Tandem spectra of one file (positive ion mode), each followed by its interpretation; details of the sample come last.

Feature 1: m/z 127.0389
strong (>30%): 127.0389 [C6H7O3+ (precursor)]
medium (5-30%): 109.0284 [C6H5O2+] 81.0698 81.0335 [C5H5O+] 85.0283 [C4H5O2+] 109.0647 83.0491 [C5H7O+]
weak (<5%): 82.0651 85.0647 71.0491 [C4H7O+] 99.0804 99.0441 [C5H7O2+] 100.0756 109.1012 57.0338 [C3H5O+] 79.0542 53.0389 [C4H5+] 55.0182 [C3H3O+]
Assignment: Composition C6H7O3+; not identified further. Retention 1.6 min.

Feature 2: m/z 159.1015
strong (>30%): 141.0909 [C8H13O2+] 97.0648 [C6H9O+] 113.9636 95.0854 [C7H11+] 123.0803 [C8H11O+] 81.0698 [C6H9+]
medium (5-30%): 131.9742 146.9612 128.9506 55.9347 99.0804 [C6H11O+] 113.0596 [C6H9O2+] 153.9558 72.9371 90.9476 85.0283 [C4H5O2+] 60.0446 117.9593
Assignment: Ion C8H15O3+, likely [M+H]+ of C8H14O3; structure open. Retention 1.2 min.

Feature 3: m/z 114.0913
strong (>30%): 114.0912 [C6H12NO+ (precursor)]
medium (5-30%): 69.0699 [C5H9+] 72.9371 90.9476 69.0335 [C4H5O+]
weak (<5%): 79.0542 [C6H7+] 96.0807 [C6H10N+] 97.0647 [C6H9O+] 73.0648 [C4H9O+] 108.9582 68.0495 [C4H6N+] 87.0440 67.0543 [C5H7+] 86.0599 [C4H8NO+] 97.0283 71.0492 [C4H7O+] 55.0545 [C4H7+] 72.0808 [C4H10N+]
Assignment: Composition C6H12NO+; not identified further. Retention 1.4 min.

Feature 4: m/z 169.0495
strong (>30%): 141.0545 [C7H9O3+] 169.0494 [C8H9O4+ (precursor)] 109.0283 [C6H5O2+]
medium (5-30%): 123.0803 126.0310 [C6H6O3+•] 151.0752 109.0647 95.0855 111.0440 [C6H7O2+] 146.9612 154.0259 128.9507 81.0698 [C6H9+]
weak (<5%): 142.0580 81.0334 [C5H5O+] 125.0596 [C7H9O2+] 133.0647 105.0698
Assignment: Composition C8H9O4+; not identified further. Retention 1.2 min.

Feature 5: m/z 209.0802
strong (>30%): 209.0797 [C11H13O4+ (precursor)] 177.0544 [C10H9O3+] 84.9596 169.0494 [C8H9O4+] 178.0624 [C10H10O3+•] 194.0573 [C10H10O4+•]
medium (5-30%): 55.0181 [C3H3O+] 186.9649 149.0595 [C9H9O2+] 151.0752 [C9H11O2+] 123.0803 [C8H11O+] 185.9874 143.9968 191.0700 [C11H11O3+] 121.0647 [C8H9O+] 191.1064 167.9765 151.1117
Assignment: Composition C11H13O4+; not identified further. Retention 1.5 min.

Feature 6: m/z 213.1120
strong (>30%): 155.0701 [C8H11O3+] 163.0388 153.0909 [C9H13O2+] 149.9403 195.1014 [C11H15O3+] 167.0702 [C9H11O3+] 135.0804 [C9H11O+] 140.0467 [C7H8O3+•] 213.1099 [C11H17O4+ (precursor)] 107.0491 [C7H7O+] 95.0855 [C7H11+] 88.0756 177.0910 [C11H13O2+] 149.0960 [C10H13O+] 107.0854 [C8H11+]
medium (5-30%): 93.0699 [C7H9+] 99.0441 [C5H7O2+] 167.1067 [C10H15O2+]
Assignment: Ion C11H17O4+, likely [M+H]+ of C11H16O4; structure open. Retention 1.6 min.

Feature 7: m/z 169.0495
strong (>30%): 141.0545 [C7H9O3+] 169.0494 [C8H9O4+ (precursor)] 109.0284 [C6H5O2+]
medium (5-30%): 126.0311 [C6H6O3+•] 109.0647 111.0440 [C6H7O2+] 123.0803 154.0260 151.0752 81.0334 [C5H5O+]
weak (<5%): 142.0579 81.0699 [C6H9+] 146.9613 141.0905 95.0855 128.9507 155.0338 125.0597
Assignment: Composition C8H9O4+; not identified further. Retention 1.6 min.

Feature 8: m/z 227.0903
strong (>30%): 167.0701 [C9H11O3+] 100.1120 183.0308 227.0898 [C11H15O5+ (precursor)] 151.0389 [C8H7O3+] 125.0961 [C8H13O+] 174.0254 109.1011 [C8H13+] 192.0360 197.0122 99.0441 [C5H7O2+] 123.0804 [C8H11O+]
medium (5-30%): 139.0390 [C7H7O3+] 209.0801 [C11H13O4+] 177.0547 [C10H9O3+] 163.9400 107.0854 [C8H11+] 151.1116
Assignment: Ion C11H15O5+, likely [M+H]+ of C11H14O5; structure open. Retention 1.4 min.

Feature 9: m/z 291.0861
strong (>30%): 139.0388 [C7H7O3+] 123.0439 [C7H7O2+]
medium (5-30%): 165.0544 [C9H9O3+] 147.0439 [C9H7O2+] 207.0649 [C11H11O4+] 291.0860 [C15H15O6+ (precursor)]
weak (<5%): 140.0422 161.0595 [C10H9O2+] 151.0388 [C8H7O3+] 179.0700 [C10H11O3+] 169.0493 [C8H9O4+]
Assignment: Level 2: epicatechin | C15H14O6 | [M+H]+ | Oc1cc(O)c2c(c1)OC(c1ccc(O)c(O)c1)C(O)C2 The spectrum does not separate it from 3`,4,4`,5,7-Pentahydroxyflavan (Oc1cc(O)c2c(c1)OC(c1ccc(O)c(O)c1)CC2O). (Flavonoids). Retention 1.3 min.

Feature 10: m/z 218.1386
strong (>30%): 183.1014 [C10H15O3+]
medium (5-30%): 99.0440 [C5H7O2+] 165.0908 [C10H13O2+] 194.9434 155.1064 [C9H15O2+] 184.1048 144.0806 123.0803 [C8H11O+]
weak (<5%): 127.0752 [C7H11O2+] 176.9716 137.0959 [C9H13O+] 141.0908 125.0596 194.9818 145.0841 176.0659 95.0855 201.1116
Assignment: Ion C10H20NO4+, likely [M+NH4]+ of C10H16O4; structure open. Retention 1.3 min.

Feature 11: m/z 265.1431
strong (>30%): 265.1428 [C15H21O4+ (precursor)] 175.0753 [C11H11O2+] 247.1326 [C15H19O3+] 135.0803 [C9H11O+] 223.0939 203.1065 [C13H15O2+] 187.1116 [C13H15O+] 201.1273 [C14H17O+]
medium (5-30%): 229.1220 [C15H17O2+] 161.0959 [C11H13O+] 159.1167 [C12H15+] 165.0909 [C10H13O2+] 175.1114 [C12H15O+] 119.0854 [C9H11+] 217.1221 [C14H17O2+] 95.0491 [C6H7O+] 193.0857 [C11H13O3+] 147.0803 [C10H11O+]
Assignment: Composition C15H21O4+; not identified further. Retention 1.5 min.

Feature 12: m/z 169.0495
strong (>30%): 141.0544 [C7H9O3+] 169.0493 [C8H9O4+ (precursor)] 109.0283 [C6H5O2+]
medium (5-30%): 126.0310 [C6H6O3+•] 109.0647 123.0803 111.0439 [C6H7O2+] 151.0751 154.0258 142.0578
weak (<5%): 81.0334 [C5H5O+] 81.0698 [C6H9+] 146.9612 95.0854 128.9507 141.0905
Assignment: Composition C8H9O4+; not identified further. Retention 1.4 min.

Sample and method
Source given for the study: built environment
Instrument: Q Exactive
Material: metal surface swab
Method: C18 positive ESI Q Exactive Plus
Surface location: elevator_DoorClose
Extract: 50% ethanol
Setting: teaching building
Project: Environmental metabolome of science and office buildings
Keywords: built environment
